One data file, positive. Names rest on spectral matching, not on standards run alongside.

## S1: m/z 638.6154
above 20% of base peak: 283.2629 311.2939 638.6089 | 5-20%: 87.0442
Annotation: Unassigned. RT = 6.4 min

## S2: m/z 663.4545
above 20% of base peak: 327.0777 383.1409 [C22H24O4P+] 439.2035 [C26H32O4P+] 495.2659 [C30H40O4P+] 551.3286 [C34H48O4P+] 607.3914 [C38H56O4P+ (loss of C4H8)] | 5-20%: 663.4542 [C42H64O4P+ (precursor)]
Annotation: C42H63O4P, seen as [M+H]+. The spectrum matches Tris(2,4-di-tert-butylphenyl)phosphate, CC(C)(C)c1ccc(OP(=O)(Oc2ccc(C(C)(C)C)cc2C(C)(C)C)Oc2ccc(C(C)(C)C)cc2C(C)(C)C)c(C(C)(C)C)c1 (MSI level 2). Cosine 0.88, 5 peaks. RT = 5.7 min

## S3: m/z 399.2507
above 20% of base peak: 83.0857 [C6H11+] 101.0962 [C6H13O+ (piece *CCOCCCC)] 199.0731 [C6H16O5P+] 299.1614 [C12H28O6P+ (piece *OP(=O)(OCCOCCCC)OCCOCCCC)] | 5-20%: 98.9843 [H4O4P+] 124.9999 [C2H6O4P+] 143.0105 [C2H8O5P+] 399.2510 [C18H40O7P+ (precursor)] | below 5%: 243.0995 [C8H20O6P+]
Annotation: Level 2: Tri(butoxyethyl)phosphate | C18H39O7P | [M+H]+ | CCCCOCCOP(=O)(OCCOCCCC)OCCOCCCC. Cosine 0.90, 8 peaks. RT = 5.3 min

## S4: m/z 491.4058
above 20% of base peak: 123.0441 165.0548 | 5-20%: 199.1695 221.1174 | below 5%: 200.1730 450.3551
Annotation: No annotation. RT = 6.6 min

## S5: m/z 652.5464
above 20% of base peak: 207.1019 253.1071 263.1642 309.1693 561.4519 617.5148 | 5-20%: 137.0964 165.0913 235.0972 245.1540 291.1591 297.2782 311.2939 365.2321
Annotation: No annotation. RT = 6.9 min

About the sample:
Sample origin: Amycolatopsis
Instrument: Q-Exactive
Study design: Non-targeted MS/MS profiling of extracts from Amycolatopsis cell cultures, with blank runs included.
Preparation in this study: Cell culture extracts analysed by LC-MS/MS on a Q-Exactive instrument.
Method: Q-Exactive LC-MS/MS
Material: cell culture extract
Project: Amycolatopsis Extracts
Accession: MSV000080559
